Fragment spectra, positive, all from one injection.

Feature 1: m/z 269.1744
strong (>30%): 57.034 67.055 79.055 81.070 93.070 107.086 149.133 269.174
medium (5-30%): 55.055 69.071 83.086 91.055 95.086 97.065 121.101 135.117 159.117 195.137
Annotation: Composition C15H25O4+; not identified further. Confidence 1.00. CE 27.5.

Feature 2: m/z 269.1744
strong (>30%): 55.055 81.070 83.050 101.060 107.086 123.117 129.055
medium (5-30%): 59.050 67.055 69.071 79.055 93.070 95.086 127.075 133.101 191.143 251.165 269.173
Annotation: Composition C15H25O4+; not identified further. Confidence 0.99. CE 27.5.

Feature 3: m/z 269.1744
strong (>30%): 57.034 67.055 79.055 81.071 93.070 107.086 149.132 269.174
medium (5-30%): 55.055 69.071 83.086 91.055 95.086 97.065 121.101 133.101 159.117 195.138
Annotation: Composition C15H25O4+; not identified further. Confidence 1.00. CE 27.5.

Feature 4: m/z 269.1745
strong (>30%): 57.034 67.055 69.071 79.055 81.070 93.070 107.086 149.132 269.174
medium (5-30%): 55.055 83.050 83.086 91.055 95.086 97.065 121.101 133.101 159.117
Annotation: Composition C15H25O4+; not identified further. Confidence 1.00. CE 27.5.

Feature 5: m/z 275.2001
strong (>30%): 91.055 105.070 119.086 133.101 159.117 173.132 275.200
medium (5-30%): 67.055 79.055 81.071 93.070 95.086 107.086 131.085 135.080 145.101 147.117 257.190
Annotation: Composition C18H27O2+; not identified further. Class: Fatty Acyls. Confidence 1.00. CE 27.5.

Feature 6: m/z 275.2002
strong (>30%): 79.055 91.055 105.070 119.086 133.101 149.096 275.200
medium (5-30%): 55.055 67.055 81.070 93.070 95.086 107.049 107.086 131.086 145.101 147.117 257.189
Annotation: Composition C18H27O2+; not identified further. Class: Fatty Acyls. Confidence 1.00. CE 27.5.

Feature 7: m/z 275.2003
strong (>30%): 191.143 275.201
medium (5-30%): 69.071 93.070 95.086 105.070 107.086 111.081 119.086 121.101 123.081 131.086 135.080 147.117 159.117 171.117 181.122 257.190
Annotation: Composition C18H27O2+; not identified further. Confidence 1.00. CE 27.5.
Ranked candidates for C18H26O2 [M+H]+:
  CC(=O)C=CC=C(C)C=CC12OC1(C)CCCC2(C)C: 0.36
  CC(=O)CCC=C(C)C=CC1=C(C)C(=O)CCC1(C)C: 0.17
  CC(=O)CCC=C(C)C=CC1C(C)=CC(=O)CC1(C)C: 0.04
  CC(=O)C=CC1(C)C(C)CCC2(C)C(C)=CC(=O)CC21: 0.04
  something else: 0.39

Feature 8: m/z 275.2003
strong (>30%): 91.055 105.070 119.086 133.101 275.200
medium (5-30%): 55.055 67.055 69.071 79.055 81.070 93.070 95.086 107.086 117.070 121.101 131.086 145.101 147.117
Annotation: Composition C18H27O2+; not identified further. Class: Fatty Acyls. Confidence 1.00. CE 27.5.

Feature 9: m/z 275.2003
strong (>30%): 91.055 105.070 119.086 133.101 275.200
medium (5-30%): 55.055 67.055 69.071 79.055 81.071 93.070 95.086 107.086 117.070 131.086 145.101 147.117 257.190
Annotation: Composition C18H27O2+; not identified further. Class: Fatty Acyls. Confidence 1.00. CE 27.5.

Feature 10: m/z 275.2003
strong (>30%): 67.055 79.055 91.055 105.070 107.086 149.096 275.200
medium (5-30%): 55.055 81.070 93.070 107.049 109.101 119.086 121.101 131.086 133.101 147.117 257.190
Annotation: Composition C18H27O2+; not identified further. Class: Fatty Acyls. Confidence 1.00. CE 27.5.

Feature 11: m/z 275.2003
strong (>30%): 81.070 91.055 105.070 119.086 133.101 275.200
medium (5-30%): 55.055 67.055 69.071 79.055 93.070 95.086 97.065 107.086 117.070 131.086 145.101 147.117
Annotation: Composition C18H27O2+; not identified further. Class: Fatty Acyls. Confidence 1.00. CE 27.5.

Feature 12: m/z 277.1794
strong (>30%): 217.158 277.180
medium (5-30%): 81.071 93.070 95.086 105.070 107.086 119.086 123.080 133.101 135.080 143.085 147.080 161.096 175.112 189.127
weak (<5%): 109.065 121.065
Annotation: Level 3: related to the [M+H]+ ion of 1,7,7-Trimethyl-1,2,3,3a,5a,6,7,8-Octahydrocyclopenta[c]pentalene-4-Carboxylic Acid, CC1CCC2C(C(=O)O)=CC3CC(C)(C)CC132, with +C2H2O (+42.0106 Da). Likely C17H24O3, observed as [M+H]+. Reads as an acetyl group added. The formula is firmer than the structure. CE 27.5.

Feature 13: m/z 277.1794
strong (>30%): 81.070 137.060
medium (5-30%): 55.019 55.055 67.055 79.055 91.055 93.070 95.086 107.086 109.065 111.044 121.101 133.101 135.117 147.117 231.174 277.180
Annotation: Composition C17H25O3+; not identified further. Confidence 1.00. CE 27.5.

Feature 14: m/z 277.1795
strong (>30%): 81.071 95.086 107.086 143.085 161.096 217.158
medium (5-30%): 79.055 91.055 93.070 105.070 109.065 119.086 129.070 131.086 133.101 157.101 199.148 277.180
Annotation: Composition C17H25O3+; not identified further. Confidence 1.00. CE 27.5.

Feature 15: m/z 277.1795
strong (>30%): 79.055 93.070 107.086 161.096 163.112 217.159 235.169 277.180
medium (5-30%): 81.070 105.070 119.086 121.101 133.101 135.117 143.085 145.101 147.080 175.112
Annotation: Composition C17H25O3+; not identified further. Confidence 1.00. CE 27.5.
Ranked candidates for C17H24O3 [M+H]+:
  CC(=O)OC1C2C(CC3=CC(=O)C(C)C32C)CC1(C)C: 0.06
  C=C(COC(C)=O)C1=CC2(C)C(C)CCCC2CC1=O: 0.04
  Sugeonyl acetate, CC(=O)OC1C2=C(C)C(=O)CC23C(C)CCC1C3(C)C: 0.04
  CC(=O)OCC1(C)C2CCC(C)C13CC(=O)C(C)=C3C2: 0.04
  something else: 0.82

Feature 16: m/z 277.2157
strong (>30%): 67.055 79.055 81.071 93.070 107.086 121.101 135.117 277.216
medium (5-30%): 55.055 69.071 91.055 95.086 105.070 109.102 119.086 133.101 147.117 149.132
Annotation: Composition C18H29O2+; not identified further. Confidence 1.00. CE 27.5.

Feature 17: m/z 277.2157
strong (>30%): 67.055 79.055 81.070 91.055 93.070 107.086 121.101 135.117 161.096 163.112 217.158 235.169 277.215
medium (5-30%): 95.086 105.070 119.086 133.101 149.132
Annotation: Composition C18H29O2+; not identified further. Class: Fatty Acyls. Confidence 1.00. CE 27.5.

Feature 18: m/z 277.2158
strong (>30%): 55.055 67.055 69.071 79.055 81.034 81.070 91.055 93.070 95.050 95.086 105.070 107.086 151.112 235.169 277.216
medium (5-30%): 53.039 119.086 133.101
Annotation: Composition C18H29O2+; not identified further. Confidence 1.00. CE 27.5.

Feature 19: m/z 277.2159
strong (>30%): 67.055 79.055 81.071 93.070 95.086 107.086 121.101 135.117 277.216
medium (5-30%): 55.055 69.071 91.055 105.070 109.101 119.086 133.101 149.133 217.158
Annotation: Composition C18H29O2+; not identified further. Confidence 1.00. CE 27.5.

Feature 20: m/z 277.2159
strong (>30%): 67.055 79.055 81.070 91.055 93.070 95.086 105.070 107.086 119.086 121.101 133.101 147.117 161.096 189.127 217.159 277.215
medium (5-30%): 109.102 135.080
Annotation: Composition C18H29O2+; not identified further. Confidence 1.00. CE 27.5.

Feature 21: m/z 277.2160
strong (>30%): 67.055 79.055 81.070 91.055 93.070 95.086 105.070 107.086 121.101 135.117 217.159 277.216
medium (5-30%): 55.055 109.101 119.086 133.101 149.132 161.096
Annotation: Composition C18H29O2+; not identified further. Confidence 1.00. CE 27.5.

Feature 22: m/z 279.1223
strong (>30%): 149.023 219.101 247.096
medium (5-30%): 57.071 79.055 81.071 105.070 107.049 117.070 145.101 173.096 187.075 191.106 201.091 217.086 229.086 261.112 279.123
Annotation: C15H19O5+; most likely C15H18O5 as [M+H]+. No structure assigned. Confidence 0.82. CE 27.5.
Ranked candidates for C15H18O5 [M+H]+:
  COC(=O)C1=C(O)C2OC3=C(C(=O)C(C)(C)CC3)C2C1: 0.06
  COC(=O)C1=C(O)C2OC3=C(C(=O)CCC3(C)C)C2C1: 0.05
  something else: 0.89

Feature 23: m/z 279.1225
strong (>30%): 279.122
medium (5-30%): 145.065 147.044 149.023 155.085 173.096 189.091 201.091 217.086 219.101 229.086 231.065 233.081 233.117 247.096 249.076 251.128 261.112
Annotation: Composition C15H19O5+; not identified further. Confidence 1.00. CE 27.5.

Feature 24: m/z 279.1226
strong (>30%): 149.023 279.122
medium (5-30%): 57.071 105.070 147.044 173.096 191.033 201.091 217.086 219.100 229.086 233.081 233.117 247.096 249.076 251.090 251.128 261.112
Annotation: Composition C15H19O5+; not identified further. Confidence 1.00. CE 27.5.

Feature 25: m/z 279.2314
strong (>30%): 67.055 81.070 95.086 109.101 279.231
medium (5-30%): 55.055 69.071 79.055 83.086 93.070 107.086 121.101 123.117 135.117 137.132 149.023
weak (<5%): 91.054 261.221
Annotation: Composition C18H31O2+; not identified further. Class: Fatty Acyls. Confidence 1.00. CE 27.5.

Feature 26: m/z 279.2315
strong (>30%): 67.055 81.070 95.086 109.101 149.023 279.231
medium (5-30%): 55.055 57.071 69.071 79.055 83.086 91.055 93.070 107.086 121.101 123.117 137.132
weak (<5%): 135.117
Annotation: Composition C18H31O2+; not identified further. Class: Fatty Acyls. Confidence 1.00. CE 27.5.

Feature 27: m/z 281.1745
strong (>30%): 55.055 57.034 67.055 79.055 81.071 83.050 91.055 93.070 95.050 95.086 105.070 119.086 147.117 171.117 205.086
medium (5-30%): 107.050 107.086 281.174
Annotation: Composition C16H25O4+; not identified further. Confidence 1.00. CE 27.5.

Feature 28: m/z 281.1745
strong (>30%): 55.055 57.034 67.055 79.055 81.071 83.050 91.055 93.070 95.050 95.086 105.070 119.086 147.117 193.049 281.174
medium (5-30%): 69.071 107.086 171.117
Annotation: Composition C16H25O4+; not identified further. Confidence 1.00. CE 27.5.

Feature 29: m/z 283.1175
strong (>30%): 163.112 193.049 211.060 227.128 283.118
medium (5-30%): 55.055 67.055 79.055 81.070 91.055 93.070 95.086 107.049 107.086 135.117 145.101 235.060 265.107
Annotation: C14H19O6+; most likely C14H18O6 as [M+H]+. No structure assigned. Confidence 0.92. CE 27.5.

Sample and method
Source given for the study: Cyperus rotundus
MS platform: Q Exactive
Study: Reference metabolome of Cyperus rotundus, several tissues, redundant spectra removed
